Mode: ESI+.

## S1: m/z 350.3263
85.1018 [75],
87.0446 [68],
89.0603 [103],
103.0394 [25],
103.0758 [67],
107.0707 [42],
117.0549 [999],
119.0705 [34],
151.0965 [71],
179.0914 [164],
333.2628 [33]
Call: C19H44NO4+; most likely C19H40O4 as [M+NH4]+. No structure assigned. Likely class: Organooxygen compounds. Estimated probability 0.95. Eluted at 659 s.
Chance of each structure for C19H40O4 [M+NH4]+: 2-[2-(2-tridecoxyethoxy)ethoxy]ethanol, CCCCCCCCCCCCCOCCOCCOCCO (48%); not listed (52%)
Assigned peaks: m/z 151.0965 C6H15O4+; m/z 117.0549 C5H9O3+; m/z 107.0707 C4H11O3+; m/z 103.0758 C5H11O2+; m/z 87.0446 C4H7O2+; m/z 85.1018 C6H13+

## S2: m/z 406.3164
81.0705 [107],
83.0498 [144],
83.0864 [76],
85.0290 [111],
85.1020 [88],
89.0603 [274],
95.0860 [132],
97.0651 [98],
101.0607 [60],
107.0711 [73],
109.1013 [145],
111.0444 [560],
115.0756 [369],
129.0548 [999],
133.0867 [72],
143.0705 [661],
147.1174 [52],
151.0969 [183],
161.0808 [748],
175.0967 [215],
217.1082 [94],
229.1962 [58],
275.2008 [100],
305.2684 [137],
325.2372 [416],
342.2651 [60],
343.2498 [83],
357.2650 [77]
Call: C21H44NO6+; most likely C21H40O6 as [M+NH4]+. No structure assigned. Estimated probability 0.91. Eluted at 655 s.
Assigned peaks: m/z 357.2650 C20H37O5+; m/z 343.2498 C19H35O5+; m/z 342.2651 C19H36NO4+; m/z 275.2008 C18H27O2+; m/z 217.1082 C10H17O5+; m/z 175.0967 C8H15O4+; m/z 161.0808 C7H13O4+; m/z 151.0969 C6H15O4+; m/z 147.1174 C11H15+; m/z 143.0705 C7H11O3+; m/z 129.0548 C6H9O3+; m/z 115.0756 C6H11O2+; m/z 111.0444 C6H7O2+; m/z 109.1013 C8H13+; m/z 107.0711 C4H11O3+; m/z 101.0607 C5H9O2+; m/z 97.0651 C6H9O+; m/z 95.0860 C7H11+; m/z 85.1020 C6H13+; m/z 85.0290 C4H5O2+; m/z 83.0864 C6H11+; m/z 83.0498 C5H7O+; m/z 81.0705 C6H9+

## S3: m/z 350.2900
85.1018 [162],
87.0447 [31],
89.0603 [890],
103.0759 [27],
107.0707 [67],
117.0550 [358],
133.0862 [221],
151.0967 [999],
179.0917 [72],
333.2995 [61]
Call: C18H40NO5+; most likely C18H36O5 as [M+NH4]+. No structure assigned. Likely class: Carboxylic acids and derivatives. Estimated probability 0.97. Eluted at 661 s.
Chance of each structure for C18H36O5 [M+NH4]+: CCCCCCCCCCCOCCOCCOCC(=O)OC (in silico) (8%); CCCCCCCCCCCOCCOCCOCCOC=O (in silico) (4%); not listed (88%)
Assigned peaks: m/z 179.0917 C7H15O5+; m/z 151.0967 C6H15O4+; m/z 117.0550 C5H9O3+; m/z 107.0707 C4H11O3+; m/z 85.1018 C6H13+

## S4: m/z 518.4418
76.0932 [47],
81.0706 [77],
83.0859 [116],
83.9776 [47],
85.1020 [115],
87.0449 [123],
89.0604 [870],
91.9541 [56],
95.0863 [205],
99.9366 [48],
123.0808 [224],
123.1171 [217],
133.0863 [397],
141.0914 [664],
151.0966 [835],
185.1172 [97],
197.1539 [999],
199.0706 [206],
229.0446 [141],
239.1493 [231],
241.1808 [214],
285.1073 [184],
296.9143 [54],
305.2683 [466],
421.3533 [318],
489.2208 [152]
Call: C29H60NO6+; most likely C29H56O6 as [M+NH4]+. No structure assigned. Estimated probability 0.98. Eluted at 707 s.
Assigned peaks: m/z 421.3533 C23H49O6+; m/z 241.1808 C14H25O3+; m/z 239.1493 C10H23O6+; m/z 197.1539 C12H21O2+; m/z 185.1172 C10H17O3+; m/z 151.0966 C6H15O4+; m/z 141.0914 C8H13O2+; m/z 123.1171 C9H15+; m/z 123.0808 C8H11O+; m/z 95.0863 C7H11+; m/z 87.0449 C4H7O2+; m/z 85.1020 C6H13+; m/z 83.0859 C6H11+; m/z 81.0706 C6H9+

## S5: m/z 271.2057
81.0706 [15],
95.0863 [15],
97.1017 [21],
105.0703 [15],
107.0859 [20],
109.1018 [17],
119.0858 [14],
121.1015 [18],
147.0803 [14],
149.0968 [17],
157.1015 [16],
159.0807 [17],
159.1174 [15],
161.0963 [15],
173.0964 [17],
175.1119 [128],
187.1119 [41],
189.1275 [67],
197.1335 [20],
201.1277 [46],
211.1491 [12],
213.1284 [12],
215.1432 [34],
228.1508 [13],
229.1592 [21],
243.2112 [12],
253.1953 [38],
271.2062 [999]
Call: The ion is C19H27O+. Estimated probability 1.00. Eluted at 657 s.
Assigned peaks: m/z 271.2062 C19H27O+ (precursor); m/z 253.1953 C19H25+; m/z 243.2112 C18H27+; m/z 229.1592 C16H21O+; m/z 228.1508 C16H20O+•; m/z 215.1432 C15H19O+; m/z 213.1284 C15H17O+; m/z 211.1491 C16H19+; m/z 201.1277 C14H17O+; m/z 197.1335 C15H17+; m/z 189.1275 C13H17O+; m/z 187.1119 C13H15O+; m/z 175.1119 C12H15O+; m/z 173.0964 C12H13O+; m/z 161.0963 C11H13O+; m/z 159.1174 C12H15+; m/z 159.0807 C11H11O+; m/z 157.1015 C12H13+; m/z 149.0968 C10H13O+; m/z 147.0803 C10H11O+; m/z 121.1015 C9H13+; m/z 119.0858 C9H11+; m/z 109.1018 C8H13+; m/z 107.0859 C8H11+; m/z 105.0703 C8H9+; m/z 97.1017 C7H13+; m/z 95.0863 C7H11+; m/z 81.0706 C6H9+

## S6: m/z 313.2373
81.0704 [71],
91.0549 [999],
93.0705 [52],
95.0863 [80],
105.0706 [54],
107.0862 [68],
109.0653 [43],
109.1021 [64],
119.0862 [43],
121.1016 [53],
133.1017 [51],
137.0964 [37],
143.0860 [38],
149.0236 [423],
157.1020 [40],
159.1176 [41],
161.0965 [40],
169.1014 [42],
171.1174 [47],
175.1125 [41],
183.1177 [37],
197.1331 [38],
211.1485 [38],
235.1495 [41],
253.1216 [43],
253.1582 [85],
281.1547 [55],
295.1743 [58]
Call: The ion is C18H33O4+. Estimated probability 0.99. Eluted at 627 s.
Assigned peaks: m/z 171.1174 C13H15+; m/z 169.1014 C13H13+; m/z 159.1176 C12H15+; m/z 157.1020 C12H13+; m/z 133.1017 C10H13+; m/z 121.1016 C9H13+; m/z 119.0862 C9H11+; m/z 109.1021 C8H13+; m/z 109.0653 C7H9O+; m/z 107.0862 C8H11+; m/z 105.0706 C8H9+; m/z 95.0863 C7H11+; m/z 93.0705 C7H9+; m/z 91.0549 C7H7+; m/z 81.0704 C6H9+

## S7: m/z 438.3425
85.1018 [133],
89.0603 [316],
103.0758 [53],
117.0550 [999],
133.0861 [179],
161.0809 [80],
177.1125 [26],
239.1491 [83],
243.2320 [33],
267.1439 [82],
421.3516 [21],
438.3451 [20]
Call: C22H48NO7+; most likely C22H44O7 as [M+NH4]+. No structure assigned. Estimated probability 0.98. Eluted at 656 s.
Chance of each structure for C22H44O7 [M+NH4]+: CCCCCCCCCCCOCCOCCOCCOCCOCC(=O)OC (in silico) (17%); not listed (83%)
Assigned peaks: m/z 438.3451 C22H48NO7+ (precursor); m/z 239.1491 C10H23O6+; m/z 161.0809 C7H13O4+; m/z 133.0861 C6H13O3+; m/z 117.0550 C5H9O3+; m/z 103.0758 C5H11O2+; m/z 89.0603 C4H9O2+; m/z 85.1018 C6H13+

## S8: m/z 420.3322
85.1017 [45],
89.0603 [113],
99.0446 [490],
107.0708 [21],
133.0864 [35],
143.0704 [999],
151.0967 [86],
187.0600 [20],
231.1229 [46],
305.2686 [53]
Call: C22H46NO6+; most likely C22H42O6 as [M+NH4]+. No structure assigned. Estimated probability 0.98. Eluted at 657 s.
Assigned peaks: m/z 231.1229 C11H19O5+; m/z 151.0967 C6H15O4+; m/z 143.0704 C7H11O3+; m/z 99.0446 C5H7O2+; m/z 85.1017 C6H13+

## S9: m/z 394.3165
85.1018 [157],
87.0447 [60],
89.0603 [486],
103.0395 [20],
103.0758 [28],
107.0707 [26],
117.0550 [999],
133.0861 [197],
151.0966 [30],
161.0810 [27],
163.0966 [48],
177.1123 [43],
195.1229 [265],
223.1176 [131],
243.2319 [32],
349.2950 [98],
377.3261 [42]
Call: C20H44NO6+; most likely C20H40O6 as [M+NH4]+. No structure assigned. Estimated probability 0.99. Eluted at 656 s.
Chance of each structure for C20H40O6 [M+NH4]+: CCCCCCCCCCCOCCOCCOCCOCC(=O)OC (in silico) (12%); not listed (88%)
Assigned peaks: m/z 223.1176 C9H19O6+; m/z 195.1229 C8H19O5+; m/z 177.1123 C8H17O4+; m/z 163.0966 C7H15O4+; m/z 133.0861 C6H13O3+; m/z 117.0550 C5H9O3+; m/z 89.0603 C4H9O2+; m/z 87.0447 C4H7O2+; m/z 85.1018 C6H13+

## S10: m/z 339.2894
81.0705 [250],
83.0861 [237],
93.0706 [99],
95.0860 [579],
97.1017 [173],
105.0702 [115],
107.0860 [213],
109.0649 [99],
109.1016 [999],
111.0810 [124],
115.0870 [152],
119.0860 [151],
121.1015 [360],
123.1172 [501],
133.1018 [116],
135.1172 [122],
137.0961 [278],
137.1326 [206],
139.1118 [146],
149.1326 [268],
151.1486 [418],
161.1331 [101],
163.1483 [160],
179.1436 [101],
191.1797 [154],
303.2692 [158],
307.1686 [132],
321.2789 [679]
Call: The ion is C21H39O3+. Estimated probability 0.99. Eluted at 646 s.
Assigned peaks: m/z 303.2692 C21H35O+; m/z 191.1797 C14H23+; m/z 179.1436 C12H19O+; m/z 163.1483 C12H19+; m/z 161.1331 C12H17+; m/z 151.1486 C11H19+; m/z 149.1326 C11H17+; m/z 139.1118 C9H15O+; m/z 137.1326 C10H17+; m/z 137.0961 C9H13O+; m/z 135.1172 C10H15+; m/z 133.1018 C10H13+; m/z 123.1172 C9H15+; m/z 121.1015 C9H13+; m/z 119.0860 C9H11+; m/z 111.0810 C7H11O+; m/z 109.1016 C8H13+; m/z 109.0649 C7H9O+; m/z 107.0860 C8H11+; m/z 105.0702 C8H9+; m/z 97.1017 C7H13+; m/z 95.0860 C7H11+; m/z 93.0706 C7H9+; m/z 83.0861 C6H11+; m/z 81.0705 C6H9+

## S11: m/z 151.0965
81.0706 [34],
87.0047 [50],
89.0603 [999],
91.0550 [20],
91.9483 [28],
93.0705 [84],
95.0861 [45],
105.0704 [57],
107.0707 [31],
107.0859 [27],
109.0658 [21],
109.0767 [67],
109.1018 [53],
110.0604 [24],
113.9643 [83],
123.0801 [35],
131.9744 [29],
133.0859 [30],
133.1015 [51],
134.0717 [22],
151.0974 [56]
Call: The ion is C6H15O4+. May be an in-source fragment. Estimated probability 1.00. Eluted at 633 s.
Assigned peaks: m/z 151.0974 C6H15O4+ (precursor); m/z 89.0603 C4H9O2+

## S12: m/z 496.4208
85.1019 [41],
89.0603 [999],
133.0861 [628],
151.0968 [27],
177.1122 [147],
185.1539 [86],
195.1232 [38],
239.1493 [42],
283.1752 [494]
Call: C26H58NO7+; most likely C26H54O7 as [M+NH4]+. No structure assigned. Estimated probability 0.91. Eluted at 673 s.
Chance of each structure for C26H54O7 [M+NH4]+: 3,6,9,12,15,18-Hexaoxadotriacontan-1-ol, CCCCCCCCCCCCCCOCCOCCOCCOCCOCCOCCO (30%); CCCCCCCCCCCCC(C)OCCOCCOCCOCCOCCOCCO (in silico) (7%); not listed (63%)
Assigned peaks: m/z 239.1493 C10H23O6+; m/z 185.1539 C11H21O2+; m/z 85.1019 C6H13+

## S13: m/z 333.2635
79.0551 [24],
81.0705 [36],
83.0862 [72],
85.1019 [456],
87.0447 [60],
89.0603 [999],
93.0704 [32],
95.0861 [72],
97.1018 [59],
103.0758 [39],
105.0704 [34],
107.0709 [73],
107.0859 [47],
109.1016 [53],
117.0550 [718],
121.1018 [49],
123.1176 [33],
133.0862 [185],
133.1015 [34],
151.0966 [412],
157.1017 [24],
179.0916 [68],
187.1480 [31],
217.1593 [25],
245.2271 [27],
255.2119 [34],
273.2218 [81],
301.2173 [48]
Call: C18H37O5+; most likely C18H36O5 as [M+H]+. No structure assigned. Estimated probability 0.91. Eluted at 659 s.
Assigned peaks: m/z 179.0916 C7H15O5+; m/z 151.0966 C6H15O4+; m/z 121.1018 C9H13+; m/z 117.0550 C5H9O3+; m/z 109.1016 C8H13+; m/z 107.0859 C8H11+; m/z 107.0709 C4H11O3+; m/z 97.1018 C7H13+; m/z 95.0861 C7H11+; m/z 87.0447 C4H7O2+; m/z 85.1019 C6H13+; m/z 83.0862 C6H11+

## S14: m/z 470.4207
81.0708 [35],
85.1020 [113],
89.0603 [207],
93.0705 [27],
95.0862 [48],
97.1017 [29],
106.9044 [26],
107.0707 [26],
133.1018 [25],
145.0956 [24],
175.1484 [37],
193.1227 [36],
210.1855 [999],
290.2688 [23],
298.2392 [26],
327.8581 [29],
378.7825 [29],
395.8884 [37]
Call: Tentative composition C28H56NO4+. Estimated probability 0.76. Eluted at 712 s.
Assigned peaks: m/z 210.1855 C13H24NO+; m/z 95.0862 C7H11+; m/z 85.1020 C6H13+

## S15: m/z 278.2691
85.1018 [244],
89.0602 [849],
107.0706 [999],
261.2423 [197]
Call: C15H36NO3+; most likely C15H32O3 as [M+NH4]+. No structure assigned. Estimated probability 0.97. Eluted at 639 s.
Chance of each structure for C15H32O3 [M+NH4]+: 2-(2-undecoxyethoxy)ethanol, CCCCCCCCCCCOCCOCCO (40%); 2-[2-(9-methyldecoxy)ethoxy]ethanol, CC(C)CCCCCCCCOCCOCCO (5%); not listed (55%)
Assigned peaks: m/z 107.0706 C4H11O3+; m/z 85.1018 C6H13+

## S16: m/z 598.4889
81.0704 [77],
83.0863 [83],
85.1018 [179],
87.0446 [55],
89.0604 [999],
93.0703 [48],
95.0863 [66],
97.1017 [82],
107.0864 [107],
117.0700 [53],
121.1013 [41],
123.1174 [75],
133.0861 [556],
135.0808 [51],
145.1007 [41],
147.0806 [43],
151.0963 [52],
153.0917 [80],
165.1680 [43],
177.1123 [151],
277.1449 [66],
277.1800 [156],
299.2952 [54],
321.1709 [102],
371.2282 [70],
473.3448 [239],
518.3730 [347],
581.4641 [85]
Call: C31H68NO9+; most likely C31H64O9 as [M+NH4]+. No structure assigned. Estimated probability 0.95. Eluted at 691 s.
Chance of each structure for C31H64O9 [M+NH4]+: CCCCCCCCCCCCCCCOCCOCCOCCOCCOCCOCCOCCOCCO (34%); CC(C)CCCC(C)CCCC(C)CCOCCOCCOCCOCCOCCOCCOCCOCCO (3%); not listed (63%)
Assigned peaks: m/z 581.4641 C31H65O9+; m/z 371.2282 C16H35O9+; m/z 299.2952 C19H39O2+; m/z 277.1800 C17H25O3+; m/z 153.0917 C9H13O2+; m/z 151.0963 C6H15O4+; m/z 147.0806 C10H11O+; m/z 135.0808 C9H11O+; m/z 123.1174 C9H15+; m/z 121.1013 C9H13+; m/z 117.0700 C9H9+; m/z 107.0864 C8H11+; m/z 97.1017 C7H13+; m/z 95.0863 C7H11+; m/z 93.0703 C7H9+; m/z 87.0446 C4H7O2+; m/z 85.1018 C6H13+; m/z 83.0863 C6H11+; m/z 81.0704 C6H9+

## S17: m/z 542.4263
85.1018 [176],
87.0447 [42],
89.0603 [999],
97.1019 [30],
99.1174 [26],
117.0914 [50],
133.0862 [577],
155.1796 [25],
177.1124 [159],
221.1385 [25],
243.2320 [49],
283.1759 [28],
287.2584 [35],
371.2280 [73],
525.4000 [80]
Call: Level 3: related to the [M+NH4]+ ion of Polidocanol, CCCCCCCCCCCCOCCOCCOCCOCCOCCOCCOCCOCCOCCO, with -C3H6O (-58.0419 Da). Ion C27H60NO9+, neutral C27H56O9. Treat the relationship as a lead only. Eluted at 635 s.
Assigned peaks: m/z 371.2280 C16H35O9+; m/z 283.1759 C12H27O7+; m/z 243.2320 C15H31O2+; m/z 221.1385 C10H21O5+; m/z 177.1124 C8H17O4+; m/z 155.1796 C11H23+; m/z 133.0862 C6H13O3+; m/z 117.0914 C6H13O2+; m/z 99.1174 C7H15+; m/z 97.1019 C7H13+; m/z 89.0603 C4H9O2+; m/z 87.0447 C4H7O2+; m/z 85.1018 C6H13+

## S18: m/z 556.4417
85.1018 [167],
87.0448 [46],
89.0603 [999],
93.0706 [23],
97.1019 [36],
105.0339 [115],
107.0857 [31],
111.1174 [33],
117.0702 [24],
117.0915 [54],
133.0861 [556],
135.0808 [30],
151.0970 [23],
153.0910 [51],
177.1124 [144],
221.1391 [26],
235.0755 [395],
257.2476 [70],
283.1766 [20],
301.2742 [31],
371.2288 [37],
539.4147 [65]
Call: The ion is C28H62NO9+. Estimated probability 1.00. Eluted at 695 s.
Assigned peaks: m/z 257.2476 C16H33O2+; m/z 177.1124 C8H17O4+; m/z 153.0910 C9H13O2+; m/z 133.0861 C6H13O3+; m/z 117.0915 C6H13O2+; m/z 105.0339 C7H5O+; m/z 89.0603 C4H9O2+; m/z 87.0448 C4H7O2+; m/z 85.1018 C6H13+

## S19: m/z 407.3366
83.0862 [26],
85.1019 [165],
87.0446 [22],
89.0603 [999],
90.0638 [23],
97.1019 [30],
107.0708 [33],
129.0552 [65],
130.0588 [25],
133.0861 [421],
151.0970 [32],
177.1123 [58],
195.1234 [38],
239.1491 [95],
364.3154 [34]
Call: Level 3: C22H46O6 | [M+H]+ | Laureth-5 or isomer | C(COCCOCCOCCOCCCCCCCCCCCC)OCCO Chain isomers are possible. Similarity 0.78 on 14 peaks. Eluted at 653 s.
Assigned peaks: m/z 239.1491 C10H23O6+; m/z 195.1234 C8H19O5+; m/z 151.0970 C6H15O4+; m/z 97.1019 C7H13+; m/z 87.0446 C4H7O2+; m/z 85.1019 C6H13+; m/z 83.0862 C6H11+

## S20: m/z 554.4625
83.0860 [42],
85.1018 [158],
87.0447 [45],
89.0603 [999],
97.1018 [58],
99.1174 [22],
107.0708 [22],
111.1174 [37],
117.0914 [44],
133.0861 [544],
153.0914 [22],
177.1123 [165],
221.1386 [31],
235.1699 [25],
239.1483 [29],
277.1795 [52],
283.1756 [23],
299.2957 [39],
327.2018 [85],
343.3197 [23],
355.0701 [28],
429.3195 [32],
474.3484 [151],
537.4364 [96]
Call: C29H64NO8+; most likely C29H60O8 as [M+NH4]+. No structure assigned. Likely class: Organooxygen compounds. Estimated probability 0.97. Eluted at 691 s.
Chance of each structure for C29H60O8 [M+NH4]+: CCCCCCCCCCCCCCCOCCOCCOCCOCCOCCOCCOCCO (48%); not listed (52%)
Assigned peaks: m/z 327.2018 C14H31O8+; m/z 117.0914 C6H13O2+; m/z 97.1018 C7H13+; m/z 87.0447 C4H7O2+; m/z 85.1018 C6H13+; m/z 83.0860 C6H11+

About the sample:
Source given for the study: environmental samples
Acquired on: Q Exactive
Preparation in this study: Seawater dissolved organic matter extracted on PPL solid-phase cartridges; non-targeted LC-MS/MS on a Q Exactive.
This injection: material: seawater dissolved organic matter, PPL extract; extract: PPL solid-phase extraction; setting: California Current Ecosystem, summer 2019
Study: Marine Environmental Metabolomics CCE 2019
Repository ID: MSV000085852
